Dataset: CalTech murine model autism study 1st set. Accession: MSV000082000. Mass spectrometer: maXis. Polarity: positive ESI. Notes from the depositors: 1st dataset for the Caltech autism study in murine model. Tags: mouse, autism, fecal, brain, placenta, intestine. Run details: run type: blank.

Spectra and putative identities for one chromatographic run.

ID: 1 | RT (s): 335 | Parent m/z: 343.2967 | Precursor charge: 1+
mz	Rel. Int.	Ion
240.232	100	C15H30NO+
241.238	17
343.295	15	precursor
183.176	4
ID: The ion is C19H39N2O3+. Class: Carboxylic acids and derivatives. (p = 1.00)

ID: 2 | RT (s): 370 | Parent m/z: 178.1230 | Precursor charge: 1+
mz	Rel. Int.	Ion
178.122	100	precursor
119.049	34	C8H7O+ loss of C3H9N
155.970	12
161.058	9
136.072	6
ID: The ion is C11H16NO+. (p = 0.95)

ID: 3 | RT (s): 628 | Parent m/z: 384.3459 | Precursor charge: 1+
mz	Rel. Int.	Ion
338.343	100	C22H44NO+ loss of CH2O2
134.973	12
162.909	11
184.172	11
238.261	11
252.190	11
156.137	10	C9H18NO+
163.075	9
152.933	9
233.229	9
339.326	9	C22H43O2+ loss of CH3NO
251.061	7
312.762	7
362.820	6
341.811	5
ID: The ion is C23H46NO3+. (p = 0.92)

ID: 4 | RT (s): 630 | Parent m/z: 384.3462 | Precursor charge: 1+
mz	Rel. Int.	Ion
338.339	100	C22H44NO+ loss of CH2O2
339.348	26
255.118	13
139.115	13
321.328	12
90.977	11
123.116	10	C9H15+
252.237	9
153.130	9
82.948	8
111.110	8
261.251	8
142.951	7
126.136	6
226.255	6
314.208	6
379.991	6
382.324	5
242.856	5
359.800	4
ID: The ion is C23H46NO3+. (p = 0.95)

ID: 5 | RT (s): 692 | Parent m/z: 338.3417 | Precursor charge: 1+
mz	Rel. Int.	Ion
338.341	100	precursor
321.315	13	C22H41O+ loss of NH3
83.085	5	C6H11+
97.101	4	C7H13+
95.085	3	C7H11+
303.306	3
111.116	3	C8H15+
322.316	3
149.132	3	C11H17+
135.116	2	C10H15+
184.169	2	C11H22NO+
121.102	2	C9H13+
142.122	2	C8H16NO+
128.106	2	C7H14NO+
226.215	2	C14H28NO+
109.102	2	C8H13+
81.070	1	C6H9+
123.116	1	C9H15+
191.181	1
268.263	1	C17H34NO+ loss of C5H10
137.131	1	C10H17+
111.082	1
114.091	1	C6H12NO+
198.191	1
212.202	1	C13H26NO+
107.082	1
85.102	1	C6H13+
240.232	1	C15H30NO+ loss of C7H14
ID: Lipid FA 22:1 amide (C22H43NO, [M+H]+); chains and positions are not fixed. (p = 0.91)

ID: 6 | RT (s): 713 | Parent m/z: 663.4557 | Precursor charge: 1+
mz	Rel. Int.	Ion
663.456	100	precursor
495.266	60	C30H40O4P+
439.202	53	C26H32O4P+
607.392	51	C38H56O4P+ loss of C4H8
551.326	32	C34H48O4P+
552.331	20	C34H49O4P+•
383.140	19	C22H24O4P+
440.204	14
327.079	9
496.269	9
608.387	8
251.042	8
608.420	7
200.830	7
497.273	7
332.101	6
235.159	6
252.052	5
570.344	5
305.120	5
384.133	5
569.967	5
609.383	5
660.689	5
320.948	5
329.823	5
553.359	5
609.595	5
ID: Level 3: C42H63O4P | [M+H]+ | Tris(2,4-di-tert-butylphenyl)phosphate or isomer | CC(C)(C)c1ccc(OP(=O)(Oc2ccc(C(C)(C)C)cc2C(C)(C)C)Oc2ccc(C(C)(C)C)cc2C(C)(C)C)c(C(C)(C)C)c1. (Organic phosphoric acids and derivatives)

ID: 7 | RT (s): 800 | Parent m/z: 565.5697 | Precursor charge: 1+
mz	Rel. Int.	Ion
565.564	100	precursor
310.310	60	C20H40NO+
282.279	49	C18H36NO+
299.306	19	C18H39N2O+
327.339	19
283.285	18
281.294	11	C18H37N2+
563.368	10
300.307	9
309.328	9
311.317	9
562.330	7
328.344	4
312.338	4
405.999	4
519.152	4
481.693	3
542.989	3
236.093	3
363.318	3
492.524	3
522.957	3
217.084	3
562.397	3
562.927	3
115.075	2	C6H11O2+
153.101	2	C8H13N2O+
157.099	2
ID: C36H73N2O2+; most likely C36H72N2O2 as [M+H]+. No structure assigned. (p = 0.95).
Ranked candidates for C36H72N2O2 [M+H]+: N-[2-(hexadecanoylamino)ethyl]octadecanamide, CCCCCCCCCCCCCCCCCC(=O)NCCNC(=O)CCCCCCCCCCCCCCC 50%; not listed 50%

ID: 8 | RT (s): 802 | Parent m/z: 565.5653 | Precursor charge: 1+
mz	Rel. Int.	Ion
565.567	100	precursor
310.310	97	C20H40NO+
282.279	80	C18H36NO+
299.307	33	C18H39N2O+
311.312	28
281.293	21	C18H37N2+
327.335	20	C20H43N2O+
283.283	20
300.313	9
309.328	6
227.923	6
563.327	6
563.240	5
521.548	4
221.121	4
395.790	4
165.080	3
209.075	3
426.248	3
481.307	3
80.945	3
563.365	3
184.898	3
347.191	3
284.287	3
497.344	3
525.151	3
544.956	3
ID: C36H73N2O2+; most likely C36H72N2O2 as [M+H]+. No structure assigned. (p = 0.96).
Ranked candidates for C36H72N2O2 [M+H]+: N-[2-(hexadecanoylamino)ethyl]octadecanamide, CCCCCCCCCCCCCCCCCC(=O)NCCNC(=O)CCCCCCCCCCCCCCC 51%; not listed 49%

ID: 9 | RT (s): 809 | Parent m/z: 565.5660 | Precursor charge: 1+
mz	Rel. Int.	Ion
565.566	100	precursor
282.278	48	C18H36NO+
310.311	45	C20H40NO+
327.336	14	C20H43N2O+
283.281	13
299.307	11
311.315	9
309.325	8	C20H41N2+
281.294	7	C18H37N2+
328.342	5
300.310	3
284.289	2
562.330	1
ID: C36H73N2O2+; most likely C36H72N2O2 as [M+H]+. No structure assigned. Class: Fatty Acyls. (p = 0.99).
Ranked candidates for C36H72N2O2 [M+H]+: N-[2-(hexadecanoylamino)ethyl]octadecanamide, CCCCCCCCCCCCCCCCCC(=O)NCCNC(=O)CCCCCCCCCCCCCCC 53%; not listed 47%
